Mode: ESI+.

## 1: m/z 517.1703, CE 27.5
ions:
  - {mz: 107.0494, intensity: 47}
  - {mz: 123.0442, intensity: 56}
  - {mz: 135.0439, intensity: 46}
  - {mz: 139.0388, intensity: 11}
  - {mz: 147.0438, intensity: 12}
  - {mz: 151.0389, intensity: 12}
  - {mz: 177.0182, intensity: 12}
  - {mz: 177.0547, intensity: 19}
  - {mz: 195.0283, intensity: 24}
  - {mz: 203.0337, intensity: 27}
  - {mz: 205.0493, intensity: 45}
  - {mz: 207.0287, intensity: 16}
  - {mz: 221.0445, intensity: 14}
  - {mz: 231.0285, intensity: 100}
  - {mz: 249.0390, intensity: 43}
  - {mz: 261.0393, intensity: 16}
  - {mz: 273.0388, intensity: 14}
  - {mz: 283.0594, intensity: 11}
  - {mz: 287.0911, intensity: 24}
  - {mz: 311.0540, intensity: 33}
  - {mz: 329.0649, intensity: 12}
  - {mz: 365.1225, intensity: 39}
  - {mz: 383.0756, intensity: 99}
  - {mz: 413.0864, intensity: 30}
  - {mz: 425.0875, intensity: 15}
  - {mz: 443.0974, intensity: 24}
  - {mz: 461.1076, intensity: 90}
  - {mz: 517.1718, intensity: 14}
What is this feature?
Tentative composition C26H29O11+. (p = 0.85).
Peak assignments: 107.0494: C7H7O+; 123.0442: C7H7O2+; 135.0439: C8H7O2+; 139.0388: C7H7O3+; 147.0438: C9H7O2+; 151.0389: C8H7O3+; 177.0182: C9H5O4+; 177.0547: C10H9O3+; 195.0283: C9H7O5+; 203.0337: C11H7O4+; 205.0493: C11H9O4+; 207.0287: C10H7O5+; 221.0445: C11H9O5+; 231.0285: C12H7O5+; 249.0390: C12H9O6+; 261.0393: C13H9O6+; 273.0388: C14H9O6+; 283.0594: C16H11O5+; 287.0911: C16H15O5+; 329.0649: C17H13O7+ loss of C9H16O4; 365.1225: C18H21O8+ loss of C8H8O3; 383.0756: C20H15O8+ loss of C6H14O3; 413.0864: C21H17O9+ loss of C5H12O2; 443.0974: C22H19O10+ loss of C4H10O; 461.1076: C22H21O11+ loss of C4H8; 517.1718: precursor

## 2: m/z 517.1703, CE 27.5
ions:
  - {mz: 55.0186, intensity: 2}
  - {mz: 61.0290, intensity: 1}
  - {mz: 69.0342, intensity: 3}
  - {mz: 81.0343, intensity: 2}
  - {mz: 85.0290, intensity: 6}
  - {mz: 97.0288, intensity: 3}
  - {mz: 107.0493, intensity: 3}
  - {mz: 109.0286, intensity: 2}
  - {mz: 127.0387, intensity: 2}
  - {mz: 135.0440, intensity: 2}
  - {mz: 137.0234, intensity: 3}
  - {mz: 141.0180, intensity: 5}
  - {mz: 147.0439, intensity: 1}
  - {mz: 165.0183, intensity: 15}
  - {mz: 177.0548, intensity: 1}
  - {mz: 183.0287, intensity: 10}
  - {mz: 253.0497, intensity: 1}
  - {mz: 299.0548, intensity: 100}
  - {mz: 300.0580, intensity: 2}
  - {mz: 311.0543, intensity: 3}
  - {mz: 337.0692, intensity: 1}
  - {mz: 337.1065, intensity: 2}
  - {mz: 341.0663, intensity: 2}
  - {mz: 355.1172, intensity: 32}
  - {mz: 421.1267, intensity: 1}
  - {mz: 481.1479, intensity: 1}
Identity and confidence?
C26H29O11+; most likely C26H28O11 as [M+H]+. No structure assigned. (p = 0.93).
Peak assignments: 85.0290: C4H5O2+; 141.0180: C6H5O4+; 165.0183: C8H5O4+; 183.0287: C8H7O5+; 299.0548: C16H11O6+; 355.1172: C20H19O6+ loss of C6H10O5

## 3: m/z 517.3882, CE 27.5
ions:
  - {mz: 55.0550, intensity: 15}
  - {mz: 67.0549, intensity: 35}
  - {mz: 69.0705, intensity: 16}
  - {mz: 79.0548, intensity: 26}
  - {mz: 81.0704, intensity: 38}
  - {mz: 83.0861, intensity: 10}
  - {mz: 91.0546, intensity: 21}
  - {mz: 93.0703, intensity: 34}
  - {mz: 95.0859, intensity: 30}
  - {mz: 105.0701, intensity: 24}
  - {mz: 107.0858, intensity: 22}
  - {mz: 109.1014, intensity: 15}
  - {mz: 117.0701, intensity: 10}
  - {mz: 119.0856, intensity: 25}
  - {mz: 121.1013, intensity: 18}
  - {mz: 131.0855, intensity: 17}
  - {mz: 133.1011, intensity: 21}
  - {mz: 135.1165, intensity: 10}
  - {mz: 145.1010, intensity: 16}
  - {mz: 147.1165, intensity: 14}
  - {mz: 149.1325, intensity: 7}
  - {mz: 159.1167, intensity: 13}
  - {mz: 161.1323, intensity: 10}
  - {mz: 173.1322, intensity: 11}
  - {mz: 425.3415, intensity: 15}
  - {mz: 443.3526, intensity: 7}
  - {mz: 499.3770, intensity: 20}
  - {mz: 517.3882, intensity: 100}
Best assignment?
The ion is C32H53O5+. (p = 0.98).
Peak assignments: 55.0550: C4H7+; 67.0549: C5H7+; 69.0705: C5H9+; 79.0548: C6H7+; 81.0704: C6H9+; 83.0861: C6H11+; 91.0546: C7H7+; 93.0703: C7H9+; 95.0859: C7H11+; 105.0701: C8H9+; 107.0858: C8H11+; 109.1014: C8H13+; 117.0701: C9H9+; 119.0856: C9H11+; 121.1013: C9H13+; 131.0855: C10H11+; 133.1011: C10H13+; 135.1165: C10H15+; 145.1010: C11H13+; 147.1165: C11H15+; 149.1325: C11H17+; 159.1167: C12H15+; 161.1323: C12H17+; 173.1322: C13H17+; 425.3415: C29H45O2+ loss of C3H8O3; 443.3526: C29H47O3+ loss of C3H6O2; 499.3770: C32H51O4+ loss of H2O; 517.3882: precursor

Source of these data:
Species named by the depositors: Cyperus rotundus
Acquired on: Q Exactive
Project: Reference metabolome of Cyperus rotundus, several tissues, redundant spectra removed
